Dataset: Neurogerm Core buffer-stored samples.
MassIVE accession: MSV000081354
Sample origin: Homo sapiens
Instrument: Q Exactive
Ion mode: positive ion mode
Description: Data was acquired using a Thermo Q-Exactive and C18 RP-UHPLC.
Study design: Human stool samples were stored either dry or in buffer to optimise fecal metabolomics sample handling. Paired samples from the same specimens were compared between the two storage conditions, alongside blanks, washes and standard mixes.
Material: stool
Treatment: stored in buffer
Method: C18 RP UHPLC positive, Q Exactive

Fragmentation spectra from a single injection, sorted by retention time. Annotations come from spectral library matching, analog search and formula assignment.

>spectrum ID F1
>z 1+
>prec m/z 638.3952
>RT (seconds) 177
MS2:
57.034 / 3
70.065 / 5
72.081 / 3
74.060 / 2
83.049 / 2
84.081 / 3
86.097 / 6
87.044 / 13 C4H7O2+
89.060 / 100 C4H9O2+
90.063 / 2
99.044 / 3
101.060 / 13 C5H9O2+
107.070 / 2
120.081 / 3
129.102 / 2
131.070 / 4
133.086 / 79 C6H13O3+
134.089 / 2
145.086 / 9 C7H13O3+
171.101 / 2
177.112 / 19 C8H17O4+
189.112 / 3
195.123 / 3
215.127 / 2
221.139 / 3
239.149 / 3
283.174 / 2
447.347 / 2
Interpretation: Composition C27H60NO15+; not identified further.

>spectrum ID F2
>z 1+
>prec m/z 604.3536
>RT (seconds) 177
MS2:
69.034 / 13 C4H5O+
70.065 / 14
72.081 / 13
73.029 / 5 C3H5O2+
83.049 / 5 C5H7O+
84.081 / 9
86.096 / 27
87.044 / 36 C4H7O2+
89.060 / 100 C4H9O2+
95.049 / 4
99.044 / 31 C5H7O2+
110.071 / 4
111.044 / 18 C6H7O2+
120.081 / 6
125.060 / 9 C7H9O2+
129.102 / 10
131.070 / 6 C6H11O3+
133.086 / 56 C6H13O3+
136.076 / 4
155.070 / 19 C8H11O3+
173.081 / 7 C8H13O4+
173.128 / 4
177.112 / 12 C8H17O4+
187.108 / 4
195.123 / 4 C8H19O5+
199.096 / 4
287.148 / 5 C14H23O6+
587.321 / 5
Interpretation: Composition C26H54NO14+; not identified further.

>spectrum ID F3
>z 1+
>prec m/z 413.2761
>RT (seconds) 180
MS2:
70.065 / 68 C4H8N+
71.069 / 2
72.081 / 7 C4H10N+
84.044 / 2
84.081 / 8 C5H10N+
86.096 / 35 C5H12N+
89.060 / 3
104.053 / 1
110.071 / 3
116.070 / 1
120.081 / 10 C8H10N+
124.075 / 1
129.102 / 7 C6H13N2O+
132.102 / 3
136.076 / 4 C8H10NO+
157.134 / 13 C8H17N2O+
166.086 / 3
180.102 / 1
183.149 / 4 C10H19N2O+
185.128 / 4
229.155 / 100 C11H21N2O3+
230.158 / 7
Interpretation: Likely formula C20H36N4O5 ([M+H]+, ion C20H37N4O5+). Class: Polypeptides.

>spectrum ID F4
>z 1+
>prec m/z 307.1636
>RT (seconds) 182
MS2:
70.065 / 1
72.081 / 1
86.096 / 4 C5H12N+
89.060 / 13
120.081 / 3
124.076 / 4
126.091 / 4 C7H12NO+
133.086 / 5
136.076 / 12 C8H10NO+
138.091 / 26 C8H12NO+
139.095 / 1
150.055 / 1
152.071 / 16 C8H10NO2+
164.071 / 100 C9H10NO2+
165.074 / 5
170.081 / 5 C8H12NO3+
177.111 / 2
182.081 / 27 C9H12NO3+
183.084 / 1
289.154 / 3
307.163 / 5 precursor
Interpretation: Composition C16H23N2O4+; not identified further.

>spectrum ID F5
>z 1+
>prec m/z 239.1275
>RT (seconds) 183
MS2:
69.034 / 24 C4H5O+
69.070 / 22 C5H9+
81.034 / 19 C5H5O+
81.070 / 26 C6H9+
89.060 / 71 C4H9O2+
91.054 / 10 C7H7+
93.070 / 46 C7H9+
95.049 / 10 C6H7O+
105.070 / 12 C8H9+
107.085 / 27 C8H11+
109.065 / 22 C7H9O+
109.101 / 9 C8H13+
121.064 / 22 C8H9O+
123.080 / 18 C8H11O+
133.087 / 36 C6H13O3+
133.101 / 44 C10H13+
135.117 / 12 C10H15+
137.060 / 23 C8H9O2+
137.096 / 9 C9H13O+
147.043 / 56
147.117 / 21 C11H15+
157.102 / 12 C12H13+
161.096 / 50 C11H13O+
165.055 / 75 C9H9O3+
175.111 / 66 C12H15O+
179.107 / 100 C11H15O2+
203.107 / 26 C13H15O2+
239.127 / 89 precursor
Interpretation: Likely formula C13H18O4 ([M+H]+, ion C13H19O4+).

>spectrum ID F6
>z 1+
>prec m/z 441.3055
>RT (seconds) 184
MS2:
55.055 / 3
56.050 / 4
60.045 / 4
69.070 / 4 C5H9+
70.065 / 96 C4H8N+
72.081 / 30 C4H10N+
83.060 / 4 C4H7N2+
84.044 / 11 C4H6NO+
84.081 / 39 C5H10N+
86.096 / 100 C5H12N+
110.071 / 15 C5H8N3+
116.070 / 4
118.086 / 7 C5H12NO2+
120.081 / 67 C8H10N+
121.084 / 7
129.102 / 30 C6H13N2O+
132.102 / 11 C6H14NO2+
136.076 / 22 C8H10NO+
166.086 / 26 C9H12NO2+
183.149 / 4
185.165 / 4 C10H21N2O+
199.180 / 8 C11H23N2O+
215.139 / 55 C10H19N2O3+
227.175 / 4 C12H23N2O2+
229.155 / 50 C11H21N2O3+
230.129 / 15 C13H16N3O+
231.113 / 13 C13H15N2O2+
423.199 / 4
Interpretation: Likely formula C22H40N4O5 ([M+H]+, ion C22H41N4O5+).

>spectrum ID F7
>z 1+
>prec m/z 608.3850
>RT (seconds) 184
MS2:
73.065 / 2 C4H9O+
87.044 / 12 C4H7O2+
89.060 / 100 C4H9O2+
90.063 / 2
107.070 / 1
117.091 / 2 C6H13O2+
131.070 / 4
133.086 / 57 C6H13O3+
134.089 / 2
175.096 / 2
177.112 / 15 C8H17O4+
221.138 / 2 C10H21O5+
447.346 / 1
591.359 / 1
Interpretation: Level 3: C26H54O14 | [M+NH4]+ | HO-PEG13-OH or isomer | OCCOCCOCCOCCOCCOCCOCCOCCOCCOCCOCCOCCOCCO

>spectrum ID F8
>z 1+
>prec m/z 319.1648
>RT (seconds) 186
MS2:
111.080 / 4
120.081 / 8 C8H10N+
124.075 / 3
134.096 / 4
136.076 / 5 C8H10NO+
138.091 / 5 C8H12NO+
162.091 / 7 C10H12NO+
164.071 / 11 C9H10NO2+
182.081 / 4
190.086 / 6 C11H12NO2+
202.122 / 3
227.118 / 4
228.123 / 5 C11H18NO4+
240.139 / 4
241.133 / 4 C15H17N2O+
242.141 / 5
246.136 / 22 C14H18N2O2+•
247.143 / 15 C14H19N2O2+
255.149 / 6 C16H19N2O+
256.133 / 9 C16H18NO2+
257.165 / 99 C16H21N2O+
258.168 / 10
273.159 / 6 C16H21N2O2+
283.143 / 30 C17H19N2O2+
286.130 / 5
301.154 / 100 C17H21N2O3+
302.161 / 10
319.165 / 97 precursor
Interpretation: Likely formula C17H22N2O4 ([M+H]+, ion C17H23N2O4+).

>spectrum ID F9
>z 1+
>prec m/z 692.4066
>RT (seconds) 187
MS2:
69.034 / 12 C4H5O+
70.065 / 32
72.081 / 24
73.029 / 5 C3H5O2+
73.065 / 3
83.049 / 4 C5H7O+
84.045 / 5
84.081 / 24
86.096 / 42
87.044 / 37 C4H7O2+
89.060 / 100 C4H9O2+
95.049 / 3
99.044 / 26 C5H7O2+
102.055 / 3
110.071 / 3
111.044 / 14 C6H7O2+
120.081 / 13
125.060 / 3
129.102 / 18
131.070 / 5 C6H11O3+
133.086 / 60 C6H13O3+
136.076 / 16
137.060 / 4 C8H9O2+
155.070 / 17 C8H11O3+
159.091 / 3
173.080 / 4
177.113 / 11 C8H17O4+
239.150 / 5 C10H23O6+
Interpretation: Composition C30H62NO16+; not identified further.

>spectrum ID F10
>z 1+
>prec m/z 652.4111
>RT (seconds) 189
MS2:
73.065 / 2 C4H9O+
87.044 / 14 C4H7O2+
89.060 / 100 C4H9O2+
90.063 / 2
107.070 / 1
117.091 / 1 C6H13O2+
131.070 / 4 C6H11O3+
133.086 / 56 C6H13O3+
134.089 / 2
175.096 / 2 C8H15O4+
177.112 / 14 C8H17O4+
221.138 / 2 C10H21O5+
447.345 / 1
Interpretation: Formula C28H58O15, ion [M+NH4]+. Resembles HO-PEG14-OH (OCCOCCOCCOCCOCCOCCOCCOCCOCCOCCOCCOCCOCCOCCO) but not peak for peak; possibly an isomer.

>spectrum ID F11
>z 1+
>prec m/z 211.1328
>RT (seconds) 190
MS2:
67.055 / 13 C5H7+
69.070 / 13 C5H9+
79.054 / 7 C6H7+
81.070 / 29 C6H9+
83.049 / 4
88.952 / 6
91.054 / 25 C7H7+
93.070 / 6 C7H9+
95.049 / 14 C6H7O+
97.065 / 23 C6H9O+
99.080 / 7 C6H11O+
105.070 / 21 C8H9+
107.085 / 7 C8H11+
109.065 / 12 C7H9O+
113.060 / 13 C6H9O2+
119.086 / 22 C9H11+
121.101 / 8 C9H13+
129.069 / 12 C10H9+
133.101 / 21 C10H13+
147.117 / 100 C11H15+
148.120 / 10
149.059 / 7 C9H9O2+
149.096 / 14 C10H13O+
157.101 / 61 C12H13+
165.127 / 17 C11H17O+
175.112 / 100 C12H15O+
176.115 / 4
193.122 / 66 C12H17O2+
Interpretation: Composition C12H19O3+; not identified further.

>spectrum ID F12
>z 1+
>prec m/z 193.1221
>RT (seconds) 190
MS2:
58.066 / 27
59.050 / 20 C3H7O+
67.055 / 10 C5H7+
69.070 / 4 C5H9+
79.054 / 5 C6H7+
81.070 / 14 C6H9+
85.065 / 5 C5H9O+
91.054 / 21 C7H7+
95.049 / 14 C6H7O+
97.065 / 11 C6H9O+
99.080 / 5 C6H11O+
105.070 / 16 C8H9+
107.960 / 5
109.065 / 10 C7H9O+
113.060 / 4 C6H9O2+
119.086 / 22 C9H11+
129.070 / 6 C10H9+
131.085 / 4 C10H11+
133.065 / 9 C9H9O+
133.101 / 15 C10H13+
135.044 / 80 C8H7O2+
147.117 / 98 C11H15+
149.096 / 22 C10H13O+
157.101 / 44 C12H13+
169.974 / 6
170.973 / 9
175.112 / 100 C12H15O+
193.122 / 93 precursor
Interpretation: Composition C12H17O2+; not identified further.

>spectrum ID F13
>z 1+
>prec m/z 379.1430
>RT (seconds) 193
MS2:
70.065 / 10 C4H8N+
72.081 / 23 C4H10N+
84.081 / 10 C5H10N+
86.096 / 20 C5H12N+
89.060 / 13
120.081 / 41 C8H10N+
121.083 / 4
124.076 / 16 C7H10NO+
129.102 / 3
132.102 / 6 C6H14NO2+
133.086 / 8
138.092 / 21 C8H12NO+
165.066 / 8 C8H9N2O2+
168.059 / 7 C7H10N3S+
183.077 / 24 C8H11N2O3+
192.102 / 13 C11H14NO2+
194.038 / 11 C8H8N3OS+
196.055 / 9 C8H10N3OS+
219.149 / 21 C13H19N2O+
220.152 / 7
238.065 / 22 C10H12N3O2S+
240.044 / 49 C9H10N3O3S+
247.144 / 7 C14H19N2O2+
256.074 / 13 C10H14N3O3S+
302.152 / 3
344.108 / 8 C17H18N3O3S+
362.117 / 100 C17H20N3O4S+
363.119 / 8
Interpretation: Formula only (level 4): ion C17H23N4O4S+; adduct uncertain.

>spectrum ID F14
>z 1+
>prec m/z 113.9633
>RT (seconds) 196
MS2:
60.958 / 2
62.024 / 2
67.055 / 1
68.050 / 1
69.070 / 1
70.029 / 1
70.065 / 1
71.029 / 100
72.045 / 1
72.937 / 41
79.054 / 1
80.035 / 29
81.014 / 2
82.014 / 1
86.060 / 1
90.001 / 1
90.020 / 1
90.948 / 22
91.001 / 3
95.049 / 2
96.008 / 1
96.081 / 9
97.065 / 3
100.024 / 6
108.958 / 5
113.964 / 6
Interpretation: No confident match or formula.

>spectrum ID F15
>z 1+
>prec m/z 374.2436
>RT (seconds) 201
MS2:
56.050 / 11 C3H6N+
70.065 / 1
82.065 / 6 C5H8N+
84.081 / 5 C5H10N+
86.096 / 1
122.096 / 2
136.112 / 4 C9H14N+
148.112 / 2
160.112 / 1
162.128 / 3
176.143 / 1
180.102 / 3
188.143 / 4 C13H18N+
194.117 / 19 C11H16NO2+
195.121 / 1
205.170 / 1
206.118 / 28 C12H16NO2+
207.121 / 2
220.133 / 15 C13H18NO2+
221.137 / 1
231.149 / 2
232.133 / 63 C14H18NO2+
233.136 / 5
249.159 / 100 C14H21N2O2+
250.163 / 7
357.217 / 9 C21H29N2O3+
374.244 / 24 precursor
Interpretation: Likely formula C21H31N3O3 ([M+H]+, ion C21H32N3O3+).

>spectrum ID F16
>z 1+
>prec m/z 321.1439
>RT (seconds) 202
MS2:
67.055 / 3
69.070 / 3
70.065 / 11 C4H8N+
72.081 / 4
84.081 / 4
86.096 / 15 C5H12N+
120.080 / 3
124.076 / 9 C7H10NO+
137.060 / 5 C8H9O2+
138.091 / 3
164.070 / 5 C9H10NO2+
189.134 / 3
224.879 / 3
229.133 / 5 C14H17N2O+
230.118 / 5 C14H16NO2+
257.128 / 100 C15H17N2O2+
258.111 / 56
258.133 / 6
259.117 / 3
259.144 / 4
279.133 / 3
285.123 / 21 C16H17N2O3+
286.106 / 16 C16H16NO4+
286.760 / 3
294.981 / 3
303.133 / 36 C16H19N2O4+
304.117 / 88
305.122 / 6
Interpretation: Composition C16H21N2O5+; not identified further.

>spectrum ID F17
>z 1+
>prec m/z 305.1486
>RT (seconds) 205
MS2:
81.070 / 1
86.097 / 2
97.065 / 1
98.060 / 4
122.060 / 4
123.044 / 5 C7H7O2+
124.076 / 7 C7H10NO+
138.091 / 6 C8H12NO+
150.055 / 2
163.086 / 1
180.102 / 5 C10H14NO2+
181.105 / 5
191.070 / 2
200.107 / 6 C13H14NO+
212.152 / 1
214.123 / 9 C14H16NO+
217.134 / 2
232.120 / 1
242.118 / 11 C15H16NO2+
243.149 / 6 C15H19N2O+
245.128 / 54 C14H17N2O2+
246.131 / 1
259.144 / 9 C15H19N2O2+
269.129 / 2
287.138 / 100 C16H19N2O3+
288.141 / 9
289.146 / 2
305.151 / 20 precursor
Interpretation: Likely formula C16H20N2O4 ([M+H]+, ion C16H21N2O4+). Class: Pyrrolines.
Candidates for C16H20N2O4 [M+H]+, with the chance of each: CCC1=C(C=C2NC(=O)C(CCC(=O)O)=C2C)NC(=O)C1C: 0.15; CCC1C(=O)NC(C=C2NC(=O)C(CCC(=O)O)=C2C)=C1C: 0.14; other: 0.71

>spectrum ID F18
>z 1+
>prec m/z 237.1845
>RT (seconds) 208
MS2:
55.055 / 3
57.070 / 4 C4H9+
67.055 / 7 C5H7+
69.070 / 8 C5H9+
81.070 / 30 C6H9+
83.086 / 7 C6H11+
93.070 / 4
95.085 / 100 C7H11+
96.089 / 4
97.065 / 3
97.101 / 13 C7H13+
107.086 / 11 C8H11+
109.101 / 52 C8H13+
111.117 / 7 C8H15+
121.101 / 31 C9H13+
123.080 / 2
123.117 / 21 C9H15+
135.117 / 7 C10H15+
137.132 / 12 C10H17+
139.112 / 9 C9H15O+
157.122 / 6 C9H17O2+
163.112 / 6 C11H15O+
177.128 / 2
177.164 / 14 C13H21+
181.122 / 5 C11H17O2+
201.164 / 3
219.174 / 7 C15H23O+
237.185 / 42 precursor
Interpretation: Likely formula C15H24O2 ([M+H]+, ion C15H25O2+).

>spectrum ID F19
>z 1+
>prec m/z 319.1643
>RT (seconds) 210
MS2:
106.065 / 2
108.081 / 1
124.076 / 5 C7H10NO+
126.091 / 2
132.081 / 2
134.060 / 2
135.068 / 2
136.076 / 2
138.091 / 2
148.076 / 97 C9H10NO+
149.079 / 6
150.092 / 1
166.086 / 100 C9H12NO2+
167.090 / 5
176.071 / 4 C10H10NO2+
177.079 / 1
178.086 / 2
194.081 / 55 C10H12NO3+
195.085 / 4
231.149 / 5 C14H19N2O+
259.144 / 4 C15H19N2O2+
273.159 / 26 C16H21N2O2+
274.163 / 3
283.143 / 2
291.169 / 4
301.154 / 23 C17H21N2O3+
302.158 / 2
319.164 / 4 precursor
Interpretation: Likely formula C17H22N2O4 ([M+H]+, ion C17H23N2O4+).

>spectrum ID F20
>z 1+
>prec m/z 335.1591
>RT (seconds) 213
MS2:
138.091 / 2
166.086 / 3
173.070 / 1
179.118 / 1
192.102 / 1
207.113 / 7 C11H15N2O2+
208.119 / 2
212.108 / 2
214.123 / 2
217.133 / 1
229.134 / 10 C14H17N2O+
240.101 / 2
242.102 / 1
243.112 / 1
257.128 / 100 C15H17N2O2+
258.132 / 9
259.144 / 6 C15H19N2O2+
285.123 / 13 C16H17N2O3+
303.133 / 47 C16H19N2O4+
304.136 / 3
317.149 / 3
335.160 / 6 precursor
Interpretation: Likely formula C17H22N2O5 ([M+H]+, ion C17H23N2O5+).
